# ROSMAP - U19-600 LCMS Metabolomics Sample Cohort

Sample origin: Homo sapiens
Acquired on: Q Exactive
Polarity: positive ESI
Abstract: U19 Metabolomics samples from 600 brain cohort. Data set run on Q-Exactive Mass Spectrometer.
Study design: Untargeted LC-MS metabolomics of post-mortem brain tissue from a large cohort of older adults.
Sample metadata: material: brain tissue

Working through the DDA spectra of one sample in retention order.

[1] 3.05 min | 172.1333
55.055: 398 (C4H7+ (loss of C5H11NO2)) / 67.055: 586 (C5H7+ (loss of C4H11NO2)) / 81.070: 135 (C6H9+ (loss of C3H9NO2)) / 83.086: 248 (C6H11+ (loss of C3H7NO2)) / 97.102: 302 (C7H13+ (loss of C2H5NO2)) / 98.105: 206 / 100.113: 473 / 109.102: 1000 (C8H13+ (loss of CH5NO2)) / 110.105: 118 / 155.107: 181 (C9H15O2+ (loss of NH3))
-> The ion is C9H18NO2+. Confidence 0.99.

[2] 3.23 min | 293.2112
81.070: 360 (C6H9+) / 99.045: 1000 (C5H7O2+ (loss of C13H22O)) / 107.086: 502 (C8H11+ (loss of C10H18O3)) / 109.102: 587 (C8H13+ (loss of C10H16O3)) / 121.101: 367 (C9H13+ (loss of C9H16O3)) / 123.081: 813 (C8H11O+ (loss of C10H18O2)) / 147.117: 412 (C11H15+ (loss of C7H14O3)) / 203.128: 401 / 241.144: 562 / 259.154: 513
-> The ion is C18H29O3+. Confidence 1.00.

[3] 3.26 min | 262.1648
109.102: 108 (C8H13+ (loss of C4H11NO5)) / 111.044: 286 (C6H7O2+ (loss of C6H17NO3)) / 153.128: 140 (C10H17O+ (loss of C2H7NO4)) / 163.112: 327 (C11H15O+ (loss of CH9NO4)) / 181.122: 462 (C11H17O2+ (loss of CH7NO3)) / 191.107: 667 (C12H15O2+ (loss of H9NO3)) / 205.081: 228 / 209.117: 425 (C12H17O3+ (loss of 2 H2O + NH3)) / 227.128: 1000 (C12H19O4+ (loss of H2O + NH3)) / 228.132: 196
-> C12H24NO5+; most likely C12H20O5 as [M+NH4]+. No structure assigned. Confidence 0.97.
Chance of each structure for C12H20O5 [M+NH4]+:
4-Oxododecanedioic acid, O=C(O)CCCCCCCC(=O)CCC(=O)O 0.30
6-Oxododecanedioic acid, O=C(O)CCCCCC(=O)CCCCC(=O)O 0.04
none of these 0.66

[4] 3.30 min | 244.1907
71.050: 357 (C4H7O+ (loss of C9H19NO2)) / 119.086: 609 (C9H11+ (loss of C4H15NO3)) / 131.086: 180 (C10H11+ (loss of C3H15NO3)) / 133.101: 474 (C10H13+ (loss of C3H13NO3)) / 151.112: 452 (C10H15O+ (loss of C3H11NO2)) / 167.143: 148 (C11H19O+ (loss of C2H7NO2)) / 173.133: 431 (C13H17+ (loss of H9NO3)) / 191.143: 377 (C13H19O+ (loss of 2 H2O + NH3)) / 209.154: 1000 (C13H21O2+ (loss of H2O + NH3)) / 210.157: 181
-> C13H26NO3+; most likely C13H22O3 as [M+NH4]+. No structure assigned. Confidence 0.96.

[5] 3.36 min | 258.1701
86.061: 501 (C4H8NO+ (loss of C9H16O3)) / 95.086: 446 (C7H11+ (loss of C6H13NO4)) / 104.071: 455 (C4H10NO2+ (loss of C9H14O2)) / 109.102: 193 (C8H13+ (loss of C5H11NO4)) / 119.086: 171 (C9H11+ (loss of C4H13NO4)) / 137.096: 195 (C9H13O+ (loss of C4H11NO3)) / 155.107: 1000 (C9H15O2+ (loss of C4H9NO2)) / 156.110: 140 / 225.148: 99 / 258.170: 134 (precursor)
-> C13H24NO4+; most likely C13H23NO4 as [M+H]+. No structure assigned. Confidence 0.86.

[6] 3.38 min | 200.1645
67.055: 423 (C5H7+ (loss of C6H15NO2)) / 69.071: 167 (C5H9+ (loss of C6H13NO2)) / 71.050: 192 (C4H7O+ (loss of C7H15NO)) / 81.070: 1000 (C6H9+ (loss of C5H13NO2)) / 85.065: 501 (C5H9O+ (loss of C6H13NO)) / 95.086: 874 (C7H11+ (loss of C4H11NO2)) / 128.951: 420 / 131.974: 222 / 147.117: 501 (C11H15+ (loss of 2 H2O + NH3)) / 165.127: 358 (C11H17O+ (loss of H2O + NH3))
-> The ion is C11H22NO2+. Confidence 0.96.

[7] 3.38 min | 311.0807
92.050: 205 (C6H6N+) / 108.045: 403 (C6H6NO+) / 155.069: 52 / 156.011: 689 (C6H6NO2S+ (loss of C6H9N3O2)) / 156.077: 821 (C6H10N3O2+ (loss of C6H5NO2S)) / 157.015: 50 / 157.080: 55 / 218.023: 124 (C6H8N3O4S+ (loss of C6H7N)) / 245.103: 199 (C12H13N4O2+ (loss of H2O2S)) / 311.081: 1000 (precursor)
-> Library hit: Sulfadimethoxine; C12H14N4O4S; [M+H]+; COc1cc(NS(=O)(=O)c2ccc(N)cc2)nc(OC)n1. The isomer Sulfadoxine (COc1ncnc(NS(=O)(=O)c2ccc(N)cc2)c1OC) fits about as well. (Benzene and substituted derivatives)

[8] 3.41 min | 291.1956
99.045: 579 (C5H7O2+ (loss of C13H20O)) / 101.060: 266 (C5H9O2+ (loss of C13H18O)) / 119.086: 242 (C9H11+ (loss of C9H16O3)) / 133.101: 301 (C10H13+ (loss of C8H14O3)) / 135.081: 371 (C9H11O+ (loss of C9H16O2)) / 137.096: 430 (C9H13O+ (loss of C9H14O2)) / 145.101: 255 (C11H13+ (loss of C7H14O3)) / 147.117: 1000 (C11H15+ (loss of C7H12O3)) / 215.143: 347 (C15H19O+ (loss of C3H8O2)) / 273.185: 325 (C18H25O2+ (loss of H2O))
-> The ion is C18H27O3+. Confidence 1.00.

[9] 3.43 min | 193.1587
81.070: 312 (C6H9+ (loss of C7H12O)) / 95.086: 296 (C7H11+ (loss of C6H10O)) / 107.086: 299 (C8H11+ (loss of C5H10O)) / 109.101: 363 (C8H13+ (loss of C5H8O)) / 119.086: 443 (C9H11+ (loss of C4H10O)) / 133.101: 317 (C10H13+ (loss of C3H8O)) / 135.044: 302 / 135.117: 1000 (C10H15+ (loss of C3H6O)) / 175.148: 378 (C13H19+ (loss of H2O)) / 193.159: 387 (precursor)
-> The ion is C13H21O+. Confidence 1.00.
Chance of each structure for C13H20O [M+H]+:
Ionone, CC(=O)C=CC1C(C)=CCCC1(C)C 0.11
none of these 0.89

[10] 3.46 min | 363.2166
81.070: 162 (C6H9+) / 90.977: 240 / 95.086: 176 / 97.065: 263 (C6H9O+) / 121.065: 1000 (C8H9O+) / 157.101: 170 (C12H13+) / 267.175: 160 (C19H23O+ (loss of C2H8O4)) / 309.185: 236 (C21H25O2+ (loss of 3 H2O)) / 327.196: 309 (C21H27O3+ (loss of 2 H2O)) / 363.216: 942 (precursor)
-> Level 3: C21H30O5 | [M+H]+ | Hydrocortisone or isomer | C12(C)CC(O)C3C(CCC4=CC(=O)CCC43C)C1CCC2(O)C(=O)CO. Compound class: Lipids and lipid-like molecules > Steroids and steroid derivatives.

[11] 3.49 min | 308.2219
91.888: 25 / 101.060: 32 (C5H9O2+) / 107.086: 25 (C8H11+) / 123.081: 36 (C8H11O+ (loss of C10H19NO2)) / 125.096: 25 (C8H13O+ (loss of C10H17NO2)) / 163.112: 25 (C11H15O+ (loss of C7H15NO2)) / 290.211: 205 (C18H28NO2+ (loss of H2O)) / 291.196: 23 (C18H27O3+ (loss of NH3)) / 291.215: 51 / 308.222: 1000 (precursor)
-> The ion is C18H30NO3+. Confidence 1.00.

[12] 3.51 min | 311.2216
105.070: 416 (C8H9+) / 107.086: 690 (C8H11+) / 109.101: 429 (C8H13+) / 125.096: 1000 (C8H13O+ (loss of C10H18O3)) / 127.112: 687 (C8H15O+ (loss of C10H16O3)) / 155.107: 548 (C9H15O2+ (loss of C9H16O2)) / 175.148: 440 (C13H19+ (loss of C5H12O4)) / 189.127: 364 / 193.159: 686 (C13H21O+ (loss of C5H10O3)) / 211.169: 529 (C13H23O2+ (loss of C5H8O2))
-> The ion is C18H31O4+. Confidence 1.00.
